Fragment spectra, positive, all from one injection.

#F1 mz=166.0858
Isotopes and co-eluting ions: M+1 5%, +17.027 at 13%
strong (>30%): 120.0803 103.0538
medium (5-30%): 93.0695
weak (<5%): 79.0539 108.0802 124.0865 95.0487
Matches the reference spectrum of Phenylalanine. Formula C9H11NO2, ion [M+H]+, structure NC(Cc1ccccc1)C(=O)O. (Organic acids and derivatives / Carboxylic acids and derivatives). RT 167 s. CE 35.
Fragment ions: 79.0539 C6H7+ (*c1ccccc1) | 93.0695 C7H9+ (*Cc1ccccc1) | 95.0487 C6H7O+ | 103.0538 C8H7+ | 120.0803 C8H10N+ phenylalanine immonium

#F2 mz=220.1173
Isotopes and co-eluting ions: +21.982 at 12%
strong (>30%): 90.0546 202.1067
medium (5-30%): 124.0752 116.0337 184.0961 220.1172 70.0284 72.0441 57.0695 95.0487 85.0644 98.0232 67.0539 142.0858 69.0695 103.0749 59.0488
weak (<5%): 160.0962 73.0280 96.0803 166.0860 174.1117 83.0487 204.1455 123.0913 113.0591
Neutral formula C9H17NO5 ([M+H]+); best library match pantothenic acid, SMILES C(O)(C(=O)NCCC(=O)O)C(C)(C)CO. (Organooxygen compounds). RT 176 s. CE 35.
Fragment ions: 57.0695 C4H9+ | 59.0488 C3H7O+ | 67.0539 C5H7+ | 69.0695 C5H9+ | 70.0284 C3H4NO+ | 72.0441 C3H6NO+ | 73.0280 C3H5O2+ | 83.0487 C5H7O+ | 85.0644 C5H9O+ | 90.0546 C3H8NO2+ | 95.0487 C6H7O+ | 96.0803 C6H10N+ | 98.0232 C4H4NO2+ | 103.0749 C5H11O2+ (*C(O)C(C)(C)CO) | 113.0591 C6H9O2+ | 116.0337 C4H6NO3+ (*C(=O)NCCC(=O)O) | 124.0752 C7H10NO+ | 142.0858 C7H12NO2+ | 160.0962 C7H14NO3+ (*CNC(=O)C(O)C(C)(C)CO) | 166.0860 C9H12NO2+ | 174.1117 C8H16NO3+ | 184.0961 C9H14NO3+ | 202.1067 C9H16NO4+ | 220.1172 precursor

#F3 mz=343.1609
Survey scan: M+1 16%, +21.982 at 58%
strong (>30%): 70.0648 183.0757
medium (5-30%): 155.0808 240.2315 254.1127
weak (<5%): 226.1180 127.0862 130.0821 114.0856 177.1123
Composition C14H23N4O6+; not identified further. RT 178 s. CE 35.
Fragment ions: 70.0648 C4H8N+ | 127.0862 C6H11N2O+ | 155.0808 C7H11N2O2+ | 183.0757 C8H11N2O3+ | 226.1180 C10H16N3O3+ | 254.1127 C11H16N3O4+

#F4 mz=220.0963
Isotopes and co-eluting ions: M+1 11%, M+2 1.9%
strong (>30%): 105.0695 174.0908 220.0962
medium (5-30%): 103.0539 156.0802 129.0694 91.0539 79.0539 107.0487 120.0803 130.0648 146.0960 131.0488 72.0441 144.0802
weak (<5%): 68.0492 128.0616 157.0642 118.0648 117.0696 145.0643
Composition C12H14NO3+; not identified further. Class: Carboxylic acids and derivatives. RT 166 s. CE 35.
Fragment ions: 68.0492 C4H6N+ | 72.0441 C3H6NO+ | 79.0539 C6H7+ | 91.0539 C7H7+ | 103.0539 C8H7+ | 105.0695 C8H9+ | 107.0487 C7H7O+ | 120.0803 C8H10N+ | 129.0694 C10H9+ | 130.0648 C9H8N+ | 131.0488 C9H7O+ | 144.0802 C10H10N+ | 146.0960 C10H12N+ | 156.0802 C11H10N+ | 174.0908 C11H12NO+ | 220.0962 precursor

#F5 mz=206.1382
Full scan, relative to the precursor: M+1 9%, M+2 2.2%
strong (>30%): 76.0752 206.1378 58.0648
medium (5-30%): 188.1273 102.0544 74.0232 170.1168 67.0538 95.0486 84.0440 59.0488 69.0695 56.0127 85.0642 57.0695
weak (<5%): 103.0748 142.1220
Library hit: Dexpanthenol; C9H19NO4; [M+H]+; C(=O)(NCCCO)C(O)C(C)(C)CO. Compound class: Lipids and lipid-like molecules > Fatty Acyls. RT 168 s. CE 35.
Fragment ions: 56.0127 C2H2NO+ | 57.0695 C4H9+ | 58.0648 C3H8N+ | 59.0488 C3H7O+ | 67.0538 C5H7+ | 69.0695 C5H9+ | 74.0232 C2H4NO2+ | 76.0752 C3H10NO+ | 84.0440 C4H6NO+ | 85.0642 C5H9O+ | 95.0486 C6H7O+ | 102.0544 C4H8NO2+ (*C(=O)NCCCO) | 103.0748 C5H11O2+ (*C(O)C(C)(C)CO) | 170.1168 C9H16NO2+ | 188.1273 C9H18NO3+ | 206.1378 precursor

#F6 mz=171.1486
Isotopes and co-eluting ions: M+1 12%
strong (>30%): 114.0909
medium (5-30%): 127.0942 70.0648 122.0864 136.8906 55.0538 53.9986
Composition C9H19N2O+; not identified further. RT 172 s. CE 35.
Fragment ions: 55.0538 C4H7+ | 70.0648 C4H8N+ | 114.0909 C6H12NO+
Candidates for C9H18N2O [M+H]+, with the chance of each: 1,3-bis(prop-2-enylamino)propan-2-ol, C=CCNCC(O)CNCC=C: 9% | CNCCCCC(=O)NC1CC1 (in silico): 6% | none of these: 85%

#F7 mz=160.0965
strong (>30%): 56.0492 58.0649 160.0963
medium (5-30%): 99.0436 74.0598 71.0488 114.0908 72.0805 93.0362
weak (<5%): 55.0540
C7H14NO3+; most likely C7H13NO3 as [M+H]+. No structure assigned. RT 178 s. CE 35.
Fragment ions: 55.0540 C4H7+ | 56.0492 C3H6N+ | 58.0649 C3H8N+ | 71.0488 C4H7O+ | 72.0805 C4H10N+ | 74.0598 C3H8NO+ | 99.0436 C5H7O2+ | 114.0908 C6H12NO+ | 160.0963 precursor

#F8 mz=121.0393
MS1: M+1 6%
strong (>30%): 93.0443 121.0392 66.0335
Composition C6H5N2O+; not identified further. RT 175 s. CE 35.
Fragment ions: 66.0335 C4H4N+ | 93.0443 C5H5N2+ | 121.0392 precursor

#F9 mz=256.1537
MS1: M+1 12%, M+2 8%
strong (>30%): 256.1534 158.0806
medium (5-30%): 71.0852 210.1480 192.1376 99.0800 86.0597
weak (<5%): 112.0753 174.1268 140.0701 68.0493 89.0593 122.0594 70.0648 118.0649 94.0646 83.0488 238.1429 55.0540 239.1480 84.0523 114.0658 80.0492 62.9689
C13H22NO4+; most likely C13H21NO4 as [M+H]+. No structure assigned. RT 171 s. CE 35.
Fragment ions: 68.0493 C4H6N+ | 70.0648 C4H8N+ | 71.0852 C5H11+ | 83.0488 C5H7O+ | 86.0597 C4H8NO+ | 89.0593 C4H9O2+ | 94.0646 C6H8N+ | 99.0800 C6H11O+ | 112.0753 C6H10NO+ | 118.0649 C8H8N+ | 122.0594 C7H8NO+ | 140.0701 C7H10NO2+ | 158.0806 C7H12NO3+ | 174.1268 C12H16N+ | 192.1376 C12H18NO+ | 210.1480 C12H20NO2+ | 256.1534 precursor

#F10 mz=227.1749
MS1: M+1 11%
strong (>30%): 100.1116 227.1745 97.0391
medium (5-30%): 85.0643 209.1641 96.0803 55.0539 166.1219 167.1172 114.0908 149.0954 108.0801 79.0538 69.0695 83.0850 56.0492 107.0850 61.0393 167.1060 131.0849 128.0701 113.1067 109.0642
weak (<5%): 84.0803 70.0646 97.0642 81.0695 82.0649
Composition C12H23N2O2+; not identified further. RT 167 s. CE 35.
Fragment ions: 55.0539 C4H7+ | 56.0492 C3H6N+ | 69.0695 C5H9+ | 70.0646 C4H8N+ | 79.0538 C6H7+ | 83.0850 C6H11+ | 84.0803 C5H10N+ | 85.0643 C5H9O+ | 96.0803 C6H10N+ | 97.0391 C4H5N2O+ | 100.1116 C6H14N+ | 107.0850 C8H11+ | 108.0801 C7H10N+ | 109.0642 C7H9O+ | 113.1067 C6H13N2+ | 114.0908 C6H12NO+ | 128.0701 C6H10NO2+ | 131.0849 C10H11+ | 149.0954 C10H13O+ | 166.1219 C10H16NO+ | 167.1060 C10H15O2+ | 167.1172 C9H15N2O+ | 209.1641 C12H21N2O+ | 227.1745 precursor

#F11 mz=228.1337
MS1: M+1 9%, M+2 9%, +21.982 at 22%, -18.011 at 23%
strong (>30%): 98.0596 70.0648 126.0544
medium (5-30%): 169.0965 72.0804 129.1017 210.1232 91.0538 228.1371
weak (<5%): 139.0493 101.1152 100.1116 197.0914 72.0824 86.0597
C10H18N3O3+; most likely C10H17N3O3 as [M+H]+. No structure assigned. Class: Carboxylic acids and derivatives. RT 170 s. CE 35.
Fragment ions: 70.0648 C4H8N+ | 72.0804 C4H10N+ | 91.0538 C7H7+ | 98.0596 C5H8NO+ | 126.0544 C6H8NO2+ | 129.1017 C6H13N2O+ | 139.0493 C6H7N2O2+ | 169.0965 C8H13N2O2+ | 210.1232 C10H16N3O2+
Candidates for C10H17N3O3 [M+H]+, with the chance of each: CNC(=O)C(C)NC(=O)C1CCCN1C=O (in silico): 20% | none of these: 80%

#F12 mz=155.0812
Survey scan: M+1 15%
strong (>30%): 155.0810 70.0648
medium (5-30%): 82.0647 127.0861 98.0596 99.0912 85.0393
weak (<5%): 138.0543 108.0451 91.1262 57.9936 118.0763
Composition C7H11N2O2+; not identified further. Class: Carboxylic acids and derivatives. RT 178 s. CE 35.
Fragment ions: 70.0648 C4H8N+ | 82.0647 C5H8N+ | 85.0393 C3H5N2O+ | 98.0596 C5H8NO+ | 99.0912 C5H11N2+ | 127.0861 C6H11N2O+ | 138.0543 C7H8NO2+ | 155.0810 precursor

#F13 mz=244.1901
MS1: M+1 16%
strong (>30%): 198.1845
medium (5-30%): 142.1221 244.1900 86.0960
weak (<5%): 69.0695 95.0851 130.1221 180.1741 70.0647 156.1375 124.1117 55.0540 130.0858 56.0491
C13H26NO3+; most likely C13H25NO3 as [M+H]+. No structure assigned. Class: Carboxylic acids and derivatives. RT 171 s. CE 35.
Fragment ions: 69.0695 C5H9+ | 86.0960 C5H12N+ | 95.0851 C7H11+ | 130.1221 C7H16NO+ | 142.1221 C8H16NO+ | 198.1845 C12H24NO+ | 244.1900 precursor

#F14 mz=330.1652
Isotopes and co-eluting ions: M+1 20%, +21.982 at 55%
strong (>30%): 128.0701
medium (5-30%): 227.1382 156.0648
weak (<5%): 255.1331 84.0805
C14H24N3O6+; most likely C14H23N3O6 as [M+H]+. No structure assigned. RT 166 s. CE 35.
Fragment ions: 128.0701 C6H10NO2+ | 156.0648 C7H10NO3+ | 227.1382 C11H19N2O3+

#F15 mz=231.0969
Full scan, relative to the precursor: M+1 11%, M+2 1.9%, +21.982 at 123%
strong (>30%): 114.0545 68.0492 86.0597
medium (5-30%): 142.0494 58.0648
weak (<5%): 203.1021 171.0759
C9H15N2O5+; most likely C9H14N2O5 as [M+H]+. No structure assigned. Class: Carboxylic acids and derivatives. RT 174 s. CE 35.
Fragment ions: 58.0648 C3H8N+ | 68.0492 C4H6N+ | 86.0597 C4H8NO+ | 114.0545 C5H8NO2+ | 142.0494 C6H8NO3+
Candidates for C9H14N2O5 [M+H]+, with the chance of each: COC(=O)CNC(=O)C1CC(O)CN1C=O (in silico): 15% | CC(NC(=O)C1CC(O)CN1C=O)C(=O)O (in silico): 3% | none of these: 82%

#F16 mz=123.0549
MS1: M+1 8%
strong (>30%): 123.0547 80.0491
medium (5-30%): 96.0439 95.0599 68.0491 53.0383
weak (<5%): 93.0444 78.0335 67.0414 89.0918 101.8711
C6H6N2O, seen as [M+H]+. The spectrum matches Nicotinamide, NC(=O)c1cccnc1 (MSI level 2). Compound class: Organoheterocyclic compounds / Pyridines and derivatives. RT 165 s. CE 35.
Fragment ions: 53.0383 C4H5+ | 68.0491 C4H6N+ | 78.0335 C5H4N+ | 80.0491 C5H6N+ | 96.0439 C5H6NO+ | 123.0547 precursor

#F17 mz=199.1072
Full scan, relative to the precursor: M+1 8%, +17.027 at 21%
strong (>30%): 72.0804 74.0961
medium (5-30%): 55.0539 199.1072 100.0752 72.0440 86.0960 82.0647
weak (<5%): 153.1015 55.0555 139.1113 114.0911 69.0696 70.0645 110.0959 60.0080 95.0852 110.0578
Composition C9H15N2O3+; not identified further. RT 167 s. CE 35.
Fragment ions: 55.0539 C4H7+ | 72.0440 C3H6NO+ | 72.0804 C4H10N+ | 74.0961 C4H12N+ | 82.0647 C5H8N+ | 86.0960 C5H12N+ | 100.0752 C5H10NO+ | 153.1015 C8H13N2O+ | 199.1072 precursor

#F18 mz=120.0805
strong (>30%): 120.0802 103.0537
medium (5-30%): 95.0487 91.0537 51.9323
Composition C8H10N+; not identified further. Possibly formed in the source. RT 169 s. CE 35.
Fragment ions: 91.0537 C7H7+ | 103.0537 C8H7+ | 120.0802 precursor

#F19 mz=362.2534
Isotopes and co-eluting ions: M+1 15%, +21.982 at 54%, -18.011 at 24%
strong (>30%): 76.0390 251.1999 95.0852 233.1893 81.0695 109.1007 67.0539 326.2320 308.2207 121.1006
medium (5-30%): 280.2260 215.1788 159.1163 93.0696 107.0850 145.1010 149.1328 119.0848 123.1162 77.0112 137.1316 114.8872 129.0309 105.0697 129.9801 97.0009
C18H36NO6+; most likely C18H35NO6 as [M+H]+. No structure assigned. Class: Carboxylic acids and derivatives. RT 178 s. CE 35.
Fragment ions: 67.0539 C5H7+ | 76.0390 C2H6NO2+ | 81.0695 C6H9+ | 93.0696 C7H9+ | 95.0852 C7H11+ | 105.0697 C8H9+ | 107.0850 C8H11+ | 109.1007 C8H13+ | 119.0848 C9H11+ | 121.1006 C9H13+ | 123.1162 C9H15+ | 137.1316 C10H17+ | 145.1010 C11H13+ | 149.1328 C11H17+ | 159.1163 C12H15+ | 215.1788 C16H23+ | 233.1893 C16H25O+ | 251.1999 C16H27O2+ | 280.2260 C17H30NO2+ | 308.2207 C18H30NO3+ | 326.2320 C18H32NO4+
Candidates for C18H35NO6 [M+H]+, with the chance of each: O=C(O)CNC(=O)CCCCCCCC(O)C(O)CCCCCCO (in silico): 16% | none of these: 84%

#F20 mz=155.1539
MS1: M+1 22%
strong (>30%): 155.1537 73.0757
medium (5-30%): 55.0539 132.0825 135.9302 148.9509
Composition C9H19N2+; not identified further. Class: Organonitrogen compounds. RT 165 s. CE 35.
Fragment ions: 55.0539 C4H7+ | 73.0757 C3H9N2+ | 155.1537 precursor

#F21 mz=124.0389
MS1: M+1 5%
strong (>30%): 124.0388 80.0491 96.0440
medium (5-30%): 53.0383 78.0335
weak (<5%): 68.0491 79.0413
Neutral formula C6H5NO2 ([M+H]+); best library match nicotinic acid, SMILES O=C(O)c1cccnc1. The spectrum does not separate it from Isonicotinic acid (O=C(O)c1ccncc1). Compound class: Organoheterocyclic compounds > Pyridines and derivatives. RT 176 s. CE 35.
Fragment ions: 53.0383 C4H5+ | 68.0491 C4H6N+ | 78.0335 C5H4N+ | 80.0491 C5H6N+ | 96.0440 C5H6NO+ | 124.0388 precursor

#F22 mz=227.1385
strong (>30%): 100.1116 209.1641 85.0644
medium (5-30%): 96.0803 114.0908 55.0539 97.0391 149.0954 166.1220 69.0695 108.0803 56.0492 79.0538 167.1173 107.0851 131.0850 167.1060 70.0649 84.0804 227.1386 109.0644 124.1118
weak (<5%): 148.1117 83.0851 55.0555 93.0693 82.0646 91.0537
C11H19N2O3+; most likely C11H18N2O3 as [M+H]+. No structure assigned. RT 168 s. CE 35.
Fragment ions: 55.0539 C4H7+ | 56.0492 C3H6N+ | 69.0695 C5H9+ | 70.0649 C4H8N+ | 79.0538 C6H7+ | 83.0851 C6H11+ | 84.0804 C5H10N+ | 85.0644 C5H9O+ | 96.0803 C6H10N+ | 97.0391 C4H5N2O+ | 100.1116 C6H14N+ | 107.0851 C8H11+ | 108.0803 C7H10N+ | 109.0644 C7H9O+ | 114.0908 C6H12NO+ | 124.1118 C8H14N+ | 131.0850 C10H11+ | 148.1117 C10H14N+ | 149.0954 C10H13O+ | 166.1220 C10H16NO+ | 167.1060 C10H15O2+ | 167.1173 C9H15N2O+ | 227.1386 precursor

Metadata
Source: Homo sapiens
Instrument: Obitrap ID-X Tribrid
Sample metadata: clinical group: deceased body donor; material: tibial bone; time: 2-10 days (fresh, pre-placement); method: HILIC, positive ESI, metabolomics; decomposition stage: Fresh
Project: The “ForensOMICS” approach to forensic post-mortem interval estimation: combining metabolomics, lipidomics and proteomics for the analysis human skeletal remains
